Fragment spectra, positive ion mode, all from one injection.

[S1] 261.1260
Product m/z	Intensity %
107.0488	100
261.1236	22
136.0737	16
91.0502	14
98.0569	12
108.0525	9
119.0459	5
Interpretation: cyclo(tyrosyl-prolyl), O=C1NC(Cc2ccc(O)cc2)C(=O)N2CCCC12 or a close isomer (C14H16N2O3, [M+H]+). Class: Carboxylic acids and derivatives. Confidence 0.99. Observed at 5.5 min.
Fragment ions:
261.1236 = C14H17N2O3+ (precursor)
136.0737 = C8H10NO+
119.0459 = C3H7N2O3+
107.0488 = C7H7O+
91.0502 = C2H7N2O2+
Structure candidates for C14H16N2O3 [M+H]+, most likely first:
cyclo(tyrosyl-prolyl), O=C1NC(Cc2ccc(O)cc2)C(=O)N2CCCC12 (0.99)
other (0.01)

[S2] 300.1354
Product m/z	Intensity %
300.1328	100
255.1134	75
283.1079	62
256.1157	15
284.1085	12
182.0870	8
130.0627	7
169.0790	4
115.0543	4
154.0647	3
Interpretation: Ion C16H18N3O3+, likely [M+H]+ of C16H17N3O3; structure open. Confidence 0.96. Observed at 6.2 min.
Fragment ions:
300.1328 = C16H18N3O3+ (precursor)
283.1079 = C16H15N2O3+ (loss of NH3)
255.1134 = C15H15N2O2+ (loss of CH3NO)
154.0647 = C11H8N+
130.0627 = C9H8N+
115.0543 = C9H7+

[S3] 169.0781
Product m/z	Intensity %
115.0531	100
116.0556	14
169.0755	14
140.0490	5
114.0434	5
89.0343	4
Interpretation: Ion C11H9N2+, likely [M+H]+ of C11H8N2; structure open. Confidence 0.90. Observed at 6.3 min.
Fragment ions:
169.0755 = C11H9N2+ (precursor)
140.0490 = C10H6N+ (loss of CH3N)
115.0531 = C9H7+ (loss of C2H2N2)
Structure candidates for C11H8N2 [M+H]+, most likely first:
Norharman, c1ccc2c(c1)[nH]c1cnccc12 (0.06)
Carboline, c1ccc2c(c1)[nH]c1ncccc12 (0.05)
other (0.89)

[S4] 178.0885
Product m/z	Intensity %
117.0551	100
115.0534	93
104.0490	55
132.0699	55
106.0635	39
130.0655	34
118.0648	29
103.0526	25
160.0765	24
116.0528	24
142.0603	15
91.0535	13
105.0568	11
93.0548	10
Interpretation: Ion C10H12NO2+, likely [M+H]+ of C10H11NO2; structure open. Confidence 0.94. Observed at 7.1 min.
Fragment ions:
160.0765 = C10H10NO+ (loss of H2O)
130.0655 = C9H8N+ (loss of CH4O2)
118.0648 = C8H8N+ (loss of C2H4O2)
115.0534 = C9H7+ (loss of CH5NO2)
106.0635 = C7H8N+ (loss of C3H4O2)
104.0490 = C7H6N+ (loss of C3H6O2)
103.0526 = C8H7+ (loss of C2H5NO2)
91.0535 = C7H7+ (loss of C3H5NO2)

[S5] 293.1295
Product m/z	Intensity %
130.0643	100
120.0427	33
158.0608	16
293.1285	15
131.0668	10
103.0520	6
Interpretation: Ion C18H17N2O2+, likely [M+H]+ of C18H16N2O2; structure open. Confidence 0.98. Observed at 8.7 min.
Fragment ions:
293.1285 = C18H17N2O2+ (precursor)
158.0608 = C10H8NO+
130.0643 = C9H8N+
120.0427 = C7H6NO+
103.0520 = C8H7+

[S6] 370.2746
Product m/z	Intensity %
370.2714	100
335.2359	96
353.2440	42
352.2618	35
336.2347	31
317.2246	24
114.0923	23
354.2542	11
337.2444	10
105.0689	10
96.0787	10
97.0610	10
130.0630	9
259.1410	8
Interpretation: Composition C24H36NO2+; not identified further. Confidence 0.93. Observed at 14.3 min.
Fragment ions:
370.2714 = C24H36NO2+ (precursor)
353.2440 = C24H33O2+ (loss of NH3)
352.2618 = C24H34NO+ (loss of H2O)
335.2359 = C24H31O+ (loss of H2O + NH3)
317.2246 = C24H29+ (loss of 2 H2O + NH3)
130.0630 = C9H8N+
114.0923 = C6H12NO+
105.0689 = C8H9+
96.0787 = C6H10N+

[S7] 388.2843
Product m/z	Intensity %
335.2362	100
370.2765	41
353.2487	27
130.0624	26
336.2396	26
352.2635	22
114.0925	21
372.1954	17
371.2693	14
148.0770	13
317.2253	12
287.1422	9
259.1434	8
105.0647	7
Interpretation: Ion formula probably C24H38NO3+. Confidence 0.81. Observed at 14.3 min.
Fragment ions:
370.2765 = C24H36NO2+ (loss of H2O)
353.2487 = C24H33O2+ (loss of H2O + NH3)
352.2635 = C24H34NO+ (loss of 2 H2O)
335.2362 = C24H31O+ (loss of 2 H2O + NH3)
317.2253 = C24H29+ (loss of H9NO3)
114.0925 = C6H12NO+

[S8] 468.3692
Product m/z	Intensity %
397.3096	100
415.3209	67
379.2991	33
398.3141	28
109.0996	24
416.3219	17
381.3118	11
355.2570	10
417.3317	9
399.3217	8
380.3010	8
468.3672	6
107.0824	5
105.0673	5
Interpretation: Ion C27H50NO5+, likely [M+NH4]+ of C27H46O5; structure open. Confidence 0.95. Observed at 16.6 min.
Fragment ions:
468.3672 = C27H50NO5+ (precursor)
415.3209 = C27H43O3+ (loss of 2 H2O + NH3)
397.3096 = C27H41O2+ (loss of H9NO3)
379.2991 = C27H39O+ (loss of H11NO4)
109.0996 = C8H13+

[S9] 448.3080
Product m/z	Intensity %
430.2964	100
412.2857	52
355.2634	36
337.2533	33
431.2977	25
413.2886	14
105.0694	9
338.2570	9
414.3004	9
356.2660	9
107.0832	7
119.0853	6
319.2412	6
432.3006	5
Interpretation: Composition C26H42NO5+; not identified further. Confidence 1.00. Observed at 17.4 min.
Fragment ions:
430.2964 = C26H40NO4+ (loss of H2O)
412.2857 = C26H38NO3+ (loss of 2 H2O)
355.2634 = C24H35O2+ (loss of C2H7NO3)
337.2533 = C24H33O+
319.2412 = C24H31+
119.0853 = C9H11+
107.0832 = C8H11+
105.0694 = C8H9+

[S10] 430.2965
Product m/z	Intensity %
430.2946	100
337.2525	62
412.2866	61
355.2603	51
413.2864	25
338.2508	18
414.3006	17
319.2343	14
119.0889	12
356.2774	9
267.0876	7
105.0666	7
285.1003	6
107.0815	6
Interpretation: Composition C26H40NO4+; not identified further. Confidence 0.93. Observed at 17.4 min.
Fragment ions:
430.2946 = C26H40NO4+ (precursor)
412.2866 = C26H38NO3+ (loss of H2O)
355.2603 = C24H35O2+ (loss of C2H5NO2)
337.2525 = C24H33O+ (loss of C2H7NO3)

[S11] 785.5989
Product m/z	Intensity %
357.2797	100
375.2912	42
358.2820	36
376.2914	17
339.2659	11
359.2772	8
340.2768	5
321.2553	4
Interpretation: Composition C48H81O8+; not identified further. Class: Steroids and steroid derivatives. Confidence 1.00. Observed at 18.3 min.
Fragment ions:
375.2912 = C24H39O3+
359.2772 = C20H39O5+
357.2797 = C24H37O2+
339.2659 = C24H35O+
321.2553 = C24H33+

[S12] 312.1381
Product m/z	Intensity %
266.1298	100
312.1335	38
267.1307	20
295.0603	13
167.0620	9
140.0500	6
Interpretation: Ion C17H18N3O3+, likely [M+H]+ of C17H17N3O3; structure open. Confidence 1.00. Observed at 18.4 min.
Fragment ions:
312.1335 = C17H18N3O3+ (precursor)
266.1298 = C16H16N3O+ (loss of CH2O2)
140.0500 = C10H6N+
Structure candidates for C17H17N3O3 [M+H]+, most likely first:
CC(C)C(NC(=O)c1cc2c(cn1)[nH]c1ccccc12)C(=O)O (0.46)
other (0.54)

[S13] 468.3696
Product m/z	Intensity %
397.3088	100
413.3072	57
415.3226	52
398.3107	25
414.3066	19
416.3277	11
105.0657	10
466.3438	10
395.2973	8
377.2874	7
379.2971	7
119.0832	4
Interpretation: Composition C27H50NO5+; not identified further. Confidence 1.00. Observed at 18.8 min.
Fragment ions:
415.3226 = C27H43O3+ (loss of 2 H2O + NH3)
397.3088 = C27H41O2+ (loss of H9NO3)
379.2971 = C27H39O+ (loss of H11NO4)
119.0832 = C9H11+

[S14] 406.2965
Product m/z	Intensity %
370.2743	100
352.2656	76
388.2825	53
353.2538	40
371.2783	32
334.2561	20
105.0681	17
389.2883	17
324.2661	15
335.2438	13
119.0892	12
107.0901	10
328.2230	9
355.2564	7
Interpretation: Ion formula probably C24H40NO4+. Class: Steroids and steroid derivatives. Confidence 0.73. Observed at 18.8 min.
Fragment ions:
388.2825 = C24H38NO3+ (loss of H2O)
370.2743 = C24H36NO2+ (loss of 2 H2O)
352.2656 = C24H34NO+ (loss of 3 H2O)
328.2230 = C21H30NO2+ (loss of C3H10O2)
324.2661 = C23H34N+ (loss of CH6O4)
105.0681 = C8H9+

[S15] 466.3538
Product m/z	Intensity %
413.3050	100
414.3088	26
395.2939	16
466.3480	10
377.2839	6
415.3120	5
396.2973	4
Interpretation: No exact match. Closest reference: ChenoDeoxyCholic acid, CC(CCC(=O)O)C1CCC2C3C(O)CC4CC(O)CCC4(C)C3CCC12C ([M+NH4]+ 410.3265), shifted by +56.0262 (+C3H4O). That gives C27H44O5 ([M+NH4]+). Treat the relationship as a lead only. Observed at 18.9 min.
Fragment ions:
466.3480 = C27H48NO5+ (precursor)
413.3050 = C27H41O3+ (loss of 2 H2O + NH3)
395.2939 = C27H39O2+ (loss of H9NO3)
377.2839 = C27H37O+ (loss of H11NO4)

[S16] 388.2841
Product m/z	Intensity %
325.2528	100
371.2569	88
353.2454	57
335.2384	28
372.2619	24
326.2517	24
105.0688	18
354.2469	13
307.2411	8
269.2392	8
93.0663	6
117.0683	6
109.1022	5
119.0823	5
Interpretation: Composition C24H38NO3+; not identified further. Confidence 1.00. Observed at 19.1 min.
Fragment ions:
371.2569 = C24H35O3+ (loss of NH3)
353.2454 = C24H33O2+ (loss of H2O + NH3)
335.2384 = C24H31O+ (loss of 2 H2O + NH3)
325.2528 = C23H33O+ (loss of CH5NO2)
307.2411 = C23H31+ (loss of CH7NO3)
117.0683 = C9H9+
109.1022 = C8H13+
105.0688 = C8H9+
Structure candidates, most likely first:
3-Oxo-5beta-chola-7,9(11)-dien-24-oic Acid, CC(CCC(=O)O)C1CCC2C3=CCC4CC(=O)CCC4(C)C3=CCC21C as [M+NH4]+ (0.07)
CC(CCC(N)=O)C1CCC2C3CCC4CC(=O)CCC4(C)C3CC(=O)C12C as [M+H]+ (0.06)
CC(CCC(=O)O)C1CCC2C3C=CC4C=CCCC4(C)C3CC(=O)C12C as [M+NH4]+ (in silico) (0.05)
other (0.82)

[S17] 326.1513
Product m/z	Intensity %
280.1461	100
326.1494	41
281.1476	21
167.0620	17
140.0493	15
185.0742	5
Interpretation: Ion C18H20N3O3+, likely [M+H]+ of C18H19N3O3; structure open. Confidence 1.00. Observed at 19.9 min.
Fragment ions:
326.1494 = C18H20N3O3+ (precursor)
280.1461 = C17H18N3O+ (loss of CH2O2)
140.0493 = C10H6N+
Structure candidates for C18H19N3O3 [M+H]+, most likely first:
CC(C)CC(NC(=O)c1cc2c(cn1)[nH]c1ccccc12)C(=O)O (0.09)
CCC(C)C(NC(=O)c1cc2c(cn1)[nH]c1ccccc12)C(=O)O (0.05)
other (0.86)

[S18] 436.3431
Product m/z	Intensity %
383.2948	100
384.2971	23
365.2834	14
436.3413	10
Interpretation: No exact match. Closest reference: ChenoDeoxyCholic acid, CC(CCC(=O)O)C1CCC2C3C(O)CC4CC(O)CCC4(C)C3CCC12C ([M+NH4]+ 410.3265), shifted by +26.0157 (+C2H2). That gives C26H42O4 ([M+NH4]+). Treat the relationship as a lead only. Observed at 21.0 min.
Fragment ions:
436.3413 = C26H46NO4+ (precursor)
383.2948 = C26H39O2+ (loss of 2 H2O + NH3)
365.2834 = C26H37O+ (loss of H9NO3)

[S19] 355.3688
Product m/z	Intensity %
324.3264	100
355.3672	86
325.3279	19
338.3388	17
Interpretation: Ion C22H47N2O+, likely [M+H]+ of C22H46N2O; structure open. Confidence 0.99. Observed at 21.6 min.
Fragment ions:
355.3672 = C22H47N2O+ (precursor)
338.3388 = C22H44NO+ (loss of NH3)
324.3264 = C21H42NO+ (loss of CH5N)

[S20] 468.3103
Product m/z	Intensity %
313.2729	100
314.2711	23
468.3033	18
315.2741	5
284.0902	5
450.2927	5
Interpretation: Composition C22H47NO7P+; not identified further. Class: Glycerophospholipids. Confidence 0.99. Observed at 22.3 min.
Fragment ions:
468.3033 = C22H47NO7P+ (precursor)
450.2927 = C22H45NO6P+ (loss of H2O)
313.2729 = C19H37O3+
284.0902 = C9H19NO7P+

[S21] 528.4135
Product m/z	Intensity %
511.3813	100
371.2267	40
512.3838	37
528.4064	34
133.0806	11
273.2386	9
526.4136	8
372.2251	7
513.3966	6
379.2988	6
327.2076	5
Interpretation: Ion C26H58NO9+, likely [M+NH4]+ of C26H54O9; structure open. Confidence 0.93. Observed at 23.5 min.
Fragment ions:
528.4064 = C26H58NO9+ (precursor)
511.3813 = C26H55O9+ (loss of NH3)
372.2251 = C15H34NO9+
371.2267 = C16H35O9+
273.2386 = C16H33O3+
Structure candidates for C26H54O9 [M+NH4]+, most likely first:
CCCCCCCCCCOCCOCCOCCOCCOCCOCCOCCOCCO (0.48)
CC(C)CCCCCCCOCCOCCOCCOCCOCCOCCOCCOCCO (0.05)
CCCCCC(CCC)COCCOCCOCCOCCOCCOCCOCCOCCO (0.04)
other (0.43)

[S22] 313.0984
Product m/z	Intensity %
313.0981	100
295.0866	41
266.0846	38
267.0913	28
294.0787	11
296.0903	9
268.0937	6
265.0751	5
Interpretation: Ion C20H13N2O2+, likely [M+H]+ of C20H12N2O2; structure open. Confidence 0.98. Observed at 23.6 min.
Fragment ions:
313.0981 = C20H13N2O2+ (precursor)
295.0866 = C20H11N2O+ (loss of H2O)
267.0913 = C19H11N2+ (loss of CH2O2)
Structure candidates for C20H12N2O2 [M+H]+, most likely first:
5,8-dihydroquinolino[4,3-b]acridine-6,13-dione, O=c1c2ccccc2[nH]c2cc3c(=O)[nH]c4ccccc4c3cc12 (0.19)
5,12-dihydroquinolino[4,3-j]phenanthridine-6,13-dione, O=c1[nH]c2ccccc2c2cc3c(=O)[nH]c4ccccc4c3cc12 (0.13)
O=c1[nH]c2ccccc2c2c1c(=O)[nH]c1c3ccccc3ccc12 (0.10)
Quinacridone, O=c1c2ccccc2[nH]c2cc3c(=O)c4ccccc4[nH]c3cc12 (0.07)
5,13-dihydroquinolino[2,3-a]acridine-8,14-dione, O=c1c2ccccc2[nH]c2c1ccc1[nH]c3ccccc3c(=O)c12 (0.04)
other (0.47)

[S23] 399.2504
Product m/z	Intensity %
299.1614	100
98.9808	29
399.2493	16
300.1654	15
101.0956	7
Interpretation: Tri(butoxyethyl)phosphate, CCCCOCCOP(=O)(OCCOCCCC)OCCOCCCC or a close isomer (C18H39O7P, [M+H]+). Confidence 0.93. Observed at 24.3 min.
Fragment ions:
399.2493 = C18H40O7P+ (precursor)
299.1614 = C12H28O6P+
101.0956 = C6H13O+
Structure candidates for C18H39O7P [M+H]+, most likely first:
Tri(butoxyethyl)phosphate, CCCCOCCOP(=O)(OCCOCCCC)OCCOCCCC (0.61)
tris[1-(2-methylpropoxy)ethyl] phosphate, CC(C)COC(C)OP(=O)(OC(C)OCC(C)C)OC(C)OCC(C)C (0.12)
other (0.27)

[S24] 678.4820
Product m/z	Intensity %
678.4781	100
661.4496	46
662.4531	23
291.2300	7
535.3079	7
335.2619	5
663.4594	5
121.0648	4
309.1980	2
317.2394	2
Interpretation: Ion C35H68NO11+, likely [M+NH4]+ of C35H64O11; structure open. Confidence 0.92. Observed at 25.1 min.
Fragment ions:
678.4781 = C35H68NO11+ (precursor)
661.4496 = C35H65O11+ (loss of NH3)
535.3079 = C26H47O11+
291.2300 = C19H31O2+
121.0648 = C8H9O+
Structure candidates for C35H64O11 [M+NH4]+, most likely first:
CCCCCCCCCc1ccc(OCCOCCOCCOCCOCCOCCOCCOCCOCCOCCO)cc1 (0.49)
CC(C)CCCCCCc1ccc(OCCOCCOCCOCCOCCOCCOCCOCCOCCOCCO)cc1 (0.04)
CCCCCCCCCc1ccccc1OCCOCCOCCOCCOCCOCCOCCOCCOCCOCCO (0.04)
CC(C)C(C)CC(C)(C)c1ccc(OCCOCCOCCOCCOCCOCCOCCOCCOCCOCCO)cc1 (0.04)
CCCCCCC(C)(C)c1ccc(OCCOCCOCCOCCOCCOCCOCCOCCOCCOCCO)cc1 (0.04)
other (0.35)

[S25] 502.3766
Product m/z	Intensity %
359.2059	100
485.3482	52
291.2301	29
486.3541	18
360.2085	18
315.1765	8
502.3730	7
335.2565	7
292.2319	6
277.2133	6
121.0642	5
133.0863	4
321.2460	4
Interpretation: Ion C27H52NO7+, likely [M+NH4]+ of C27H48O7; structure open. Confidence 0.94. Observed at 25.6 min.
Fragment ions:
502.3730 = C27H52NO7+ (precursor)
485.3482 = C27H49O7+ (loss of NH3)
359.2059 = C18H31O7+
315.1765 = C16H27O6+
121.0642 = C8H9O+
Structure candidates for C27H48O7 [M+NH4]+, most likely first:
CCCCCCC(C)(C)c1ccc(OCCOCCOCCOCCOCCOCCO)cc1 (0.16)
CCCCCCCCCc1ccc(OCCOCCOCCOCCOCCOCCO)cc1 (0.04)
other (0.80)

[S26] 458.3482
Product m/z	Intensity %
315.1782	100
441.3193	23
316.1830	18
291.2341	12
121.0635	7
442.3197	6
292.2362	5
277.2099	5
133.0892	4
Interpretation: Ion C25H48NO6+, likely [M+NH4]+ of C25H44O6; structure open. Confidence 0.92. Observed at 25.7 min.
Fragment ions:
441.3193 = C25H45O6+ (loss of NH3)
315.1782 = C16H27O6+
121.0635 = C8H9O+
Structure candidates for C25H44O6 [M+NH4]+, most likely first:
CCCCCCC(C)(C)c1ccc(OCCOCCOCCOCCOCCO)cc1 (0.26)
CCCCCCCCCc1ccc(OCCOCCOCCOCCOCCO)cc1 (0.11)
CCCCCC(C)(CC)c1ccc(OCCOCCOCCOCCOCCO)cc1 (0.04)
other (0.59)

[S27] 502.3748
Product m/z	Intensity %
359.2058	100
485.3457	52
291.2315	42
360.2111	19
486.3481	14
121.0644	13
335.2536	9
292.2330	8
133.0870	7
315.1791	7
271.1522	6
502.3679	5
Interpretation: Ion C27H52NO7+, likely [M+NH4]+ of C27H48O7; structure open. Confidence 0.95. Observed at 25.9 min.
Fragment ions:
502.3679 = C27H52NO7+ (precursor)
485.3457 = C27H49O7+ (loss of NH3)
359.2058 = C18H31O7+
315.1791 = C16H27O6+
271.1522 = C14H23O5+
121.0644 = C8H9O+
Structure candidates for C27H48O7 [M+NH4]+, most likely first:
CCCCCCC(C)(C)c1ccc(OCCOCCOCCOCCOCCOCCO)cc1 (0.16)
CCCCCCCCCc1ccc(OCCOCCOCCOCCOCCOCCO)cc1 (0.04)
other (0.80)

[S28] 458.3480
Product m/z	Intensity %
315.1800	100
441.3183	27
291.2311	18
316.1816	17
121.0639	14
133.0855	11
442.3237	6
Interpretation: Ion C25H48NO6+, likely [M+NH4]+ of C25H44O6; structure open. Confidence 0.93. Observed at 26.0 min.
Fragment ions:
441.3183 = C25H45O6+ (loss of NH3)
315.1800 = C16H27O6+
121.0639 = C8H9O+
Structure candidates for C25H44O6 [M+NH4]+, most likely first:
CCCCCCC(C)(C)c1ccc(OCCOCCOCCOCCOCCO)cc1 (0.26)
CCCCCCCCCc1ccc(OCCOCCOCCOCCOCCO)cc1 (0.11)
CCCCCC(C)(CC)c1ccc(OCCOCCOCCOCCOCCO)cc1 (0.04)
other (0.59)

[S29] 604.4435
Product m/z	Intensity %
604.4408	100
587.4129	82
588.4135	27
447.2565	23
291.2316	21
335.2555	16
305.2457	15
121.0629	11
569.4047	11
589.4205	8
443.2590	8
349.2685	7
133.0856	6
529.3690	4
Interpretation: Composition C32H62NO9+; not identified further. Confidence 0.93. Observed at 26.7 min.
Fragment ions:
604.4408 = C32H62NO9+ (precursor)
587.4129 = C32H59O9+ (loss of NH3)
569.4047 = C32H57O8+ (loss of H2O + NH3)
529.3690 = C29H53O8+ (loss of C3H9NO)
447.2565 = C22H39O9+
305.2457 = C20H33O2+
291.2316 = C19H31O2+
121.0629 = C8H9O+

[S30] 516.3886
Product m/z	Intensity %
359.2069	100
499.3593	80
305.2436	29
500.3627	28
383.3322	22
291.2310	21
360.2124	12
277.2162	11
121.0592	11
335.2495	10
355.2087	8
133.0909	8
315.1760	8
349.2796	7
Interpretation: Ion C28H54NO7+, likely [M+NH4]+ of C28H50O7; structure open. Confidence 0.94. Observed at 26.8 min.
Fragment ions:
499.3593 = C28H51O7+ (loss of NH3)
383.3322 = C27H43O+
359.2069 = C18H31O7+
315.1760 = C16H27O6+
277.2162 = C18H29O2+
Structure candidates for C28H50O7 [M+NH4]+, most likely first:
CCCCCCCCCCc1ccc(OCCOCCOCCOCCOCCOCCO)cc1 (0.19)
other (0.81)

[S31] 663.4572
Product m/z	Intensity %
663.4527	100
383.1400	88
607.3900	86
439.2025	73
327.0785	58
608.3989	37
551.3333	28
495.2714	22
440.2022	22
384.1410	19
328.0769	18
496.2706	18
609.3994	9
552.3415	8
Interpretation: Tentative: Tris(2,4-di-tert-butylphenyl)phosphate (C42H63O4P, [M+H]+), CC(C)(C)c1ccc(OP(=O)(Oc2ccc(C(C)(C)C)cc2C(C)(C)C)Oc2ccc(C(C)(C)C)cc2C(C)(C)C)c(C(C)(C)C)c1, or a close isomer. Observed at 34.0 min.
Fragment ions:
663.4527 = C42H64O4P+ (precursor)
607.3900 = C38H56O4P+ (loss of C4H8)
439.2025 = C26H32O4P+
383.1400 = C22H24O4P+

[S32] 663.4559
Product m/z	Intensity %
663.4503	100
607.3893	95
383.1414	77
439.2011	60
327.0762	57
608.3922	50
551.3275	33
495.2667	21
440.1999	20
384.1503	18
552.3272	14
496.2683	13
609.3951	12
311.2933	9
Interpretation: Tentative: Tris(2,4-di-tert-butylphenyl)phosphate (C42H63O4P, [M+H]+), CC(C)(C)c1ccc(OP(=O)(Oc2ccc(C(C)(C)C)cc2C(C)(C)C)Oc2ccc(C(C)(C)C)cc2C(C)(C)C)c(C(C)(C)C)c1, or a close isomer. Observed at 34.1 min.
Fragment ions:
663.4503 = C42H64O4P+ (precursor)
607.3893 = C38H56O4P+ (loss of C4H8)
551.3275 = C34H48O4P+
495.2667 = C30H40O4P+
439.2011 = C26H32O4P+
383.1414 = C22H24O4P+

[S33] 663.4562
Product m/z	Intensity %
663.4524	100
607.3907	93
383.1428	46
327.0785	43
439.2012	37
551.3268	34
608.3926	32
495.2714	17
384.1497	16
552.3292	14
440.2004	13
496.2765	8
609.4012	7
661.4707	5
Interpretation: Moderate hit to Tris(2,4-di-tert-butylphenyl)phosphate, CC(C)(C)c1ccc(OP(=O)(Oc2ccc(C(C)(C)C)cc2C(C)(C)C)Oc2ccc(C(C)(C)C)cc2C(C)(C)C)c(C(C)(C)C)c1; C42H63O4P as [M+H]+. The formula is firmer than the structure. Observed at 34.1 min.
Fragment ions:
663.4524 = C42H64O4P+ (precursor)
609.4012 = C38H58O4P+ (loss of C4H6)
607.3907 = C38H56O4P+ (loss of C4H8)
551.3268 = C34H48O4P+
439.2012 = C26H32O4P+
383.1428 = C22H24O4P+

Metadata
Organism: Bacteria (unidentified marine isolate)
Instrument: micrOTOF-Q II
Study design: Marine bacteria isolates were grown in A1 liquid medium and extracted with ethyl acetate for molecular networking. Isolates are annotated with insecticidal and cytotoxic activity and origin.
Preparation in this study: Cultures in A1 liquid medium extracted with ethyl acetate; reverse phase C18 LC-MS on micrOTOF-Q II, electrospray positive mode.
This injection: material: bacterial culture extract; method: C18 reverse phase, ESI positive, micrOTOF-Q II; extract: ethyl acetate; insecticidal activity class: C; medium: A1 liquid medium
Title: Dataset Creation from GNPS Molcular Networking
